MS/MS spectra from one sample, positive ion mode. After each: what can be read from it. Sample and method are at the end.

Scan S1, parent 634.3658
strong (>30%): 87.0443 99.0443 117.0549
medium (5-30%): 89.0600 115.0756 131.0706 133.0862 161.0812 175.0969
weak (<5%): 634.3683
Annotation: C27H56NO15+; most likely C27H52O15 as [M+NH4]+. No structure assigned. Class: Carboxylic acids and derivatives. Confidence 0.98. RT = 6.1 min.
Candidates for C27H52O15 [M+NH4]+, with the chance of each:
  COC(=O)CCOCCOCCOCCOCCOCCOCCOCCOCCOCCOCCOCCC(=O)O 0.23
  COC(=O)CCOCCOCCOCCOCCOCCOCCOCCOCCOCCOCCOCC(=O)OC 0.20
  CC(=O)OCCOCCOCCOCCOCCOCCOCCOCCOCCOCCOCCOCCC(=O)O 0.06
  something else 0.51
Peak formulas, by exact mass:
  634.3683 C27H56NO15+ precursor
  175.0969 C8H15O4+
  161.0812 C7H13O4+
  131.0706 C6H11O3+
  117.0549 C5H9O3+
  115.0756 C6H11O2+
  99.0443 C5H7O2+
  89.0600 C4H9O2+
  87.0443 C4H7O2+

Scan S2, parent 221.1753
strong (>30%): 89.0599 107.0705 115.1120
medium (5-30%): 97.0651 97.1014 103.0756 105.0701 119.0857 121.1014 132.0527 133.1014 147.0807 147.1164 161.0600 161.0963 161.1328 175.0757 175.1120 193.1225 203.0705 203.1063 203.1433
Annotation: C11H25O4+; most likely C11H24O4 as [M+H]+. No structure assigned. Class: Organooxygen compounds. Confidence 0.96. RT = 6.2 min.
Peak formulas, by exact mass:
  121.1014 C9H13+
  119.0857 C9H11+
  115.1120 C7H15O+
  107.0705 C4H11O3+
  105.0701 C8H9+
  103.0756 C5H11O2+
  97.1014 C7H13+
  97.0651 C6H9O+
  89.0599 C4H9O2+

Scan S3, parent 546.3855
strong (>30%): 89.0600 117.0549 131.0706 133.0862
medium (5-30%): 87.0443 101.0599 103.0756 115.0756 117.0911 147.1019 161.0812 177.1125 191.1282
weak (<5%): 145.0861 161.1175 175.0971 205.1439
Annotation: C25H56NO11+; most likely C25H52O11 as [M+NH4]+. No structure assigned. Class: Organooxygen compounds. Confidence 0.96. RT = 6.1 min.
Peak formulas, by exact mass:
  191.1282 C9H19O4+
  177.1125 C8H17O4+
  175.0971 C8H15O4+
  161.0812 C7H13O4+
  147.1019 C7H15O3+
  145.0861 C7H13O3+
  131.0706 C6H11O3+
  117.0911 C6H13O2+
  117.0549 C5H9O3+
  115.0756 C6H11O2+
  103.0756 C5H11O2+
  101.0599 C5H9O2+
  89.0600 C4H9O2+
  87.0443 C4H7O2+

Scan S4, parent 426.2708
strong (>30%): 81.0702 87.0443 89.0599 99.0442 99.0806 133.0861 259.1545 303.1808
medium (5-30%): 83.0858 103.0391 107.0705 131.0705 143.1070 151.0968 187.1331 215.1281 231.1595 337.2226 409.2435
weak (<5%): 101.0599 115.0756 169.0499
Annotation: C19H40NO9+; most likely C19H36O9 as [M+NH4]+. No structure assigned. Confidence 0.90. RT = 6.2 min.
Peak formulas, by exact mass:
  409.2435 C19H37O9+ loss of NH3
  337.2226 C16H33O7+ loss of C3H7NO2
  231.1595 C12H23O4+
  215.1281 C11H19O4+
  187.1331 C10H19O3+
  169.0499 C8H9O4+
  151.0968 C6H15O4+
  143.1070 C8H15O2+
  131.0705 C6H11O3+
  115.0756 C6H11O2+
  107.0705 C4H11O3+
  103.0391 C4H7O3+
  99.0806 C6H11O+
  99.0442 C5H7O2+
  89.0599 C4H9O2+
  87.0443 C4H7O2+
  83.0858 C6H11+
  81.0702 C6H9+

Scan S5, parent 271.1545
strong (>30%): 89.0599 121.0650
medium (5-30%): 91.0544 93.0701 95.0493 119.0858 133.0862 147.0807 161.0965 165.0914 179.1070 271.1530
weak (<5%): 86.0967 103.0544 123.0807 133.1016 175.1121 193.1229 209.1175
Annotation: Composition C14H23O5+; not identified further. Class: Phenol ethers. Confidence 1.00. RT = 6.2 min.
Peak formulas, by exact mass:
  271.1530 C14H23O5+ precursor
  179.1070 C11H15O2+ loss of C3H8O3
  165.0914 C10H13O2+
  161.0965 C11H13O+
  147.0807 C10H11O+
  123.0807 C8H11O+
  121.0650 C8H9O+
  119.0858 C9H11+
  95.0493 C6H7O+
  93.0701 C7H9+
  91.0544 C7H7+
  89.0599 C4H9O2+

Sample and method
Source given for the study: environmental samples
Acquired on: Q Exactive
Preparation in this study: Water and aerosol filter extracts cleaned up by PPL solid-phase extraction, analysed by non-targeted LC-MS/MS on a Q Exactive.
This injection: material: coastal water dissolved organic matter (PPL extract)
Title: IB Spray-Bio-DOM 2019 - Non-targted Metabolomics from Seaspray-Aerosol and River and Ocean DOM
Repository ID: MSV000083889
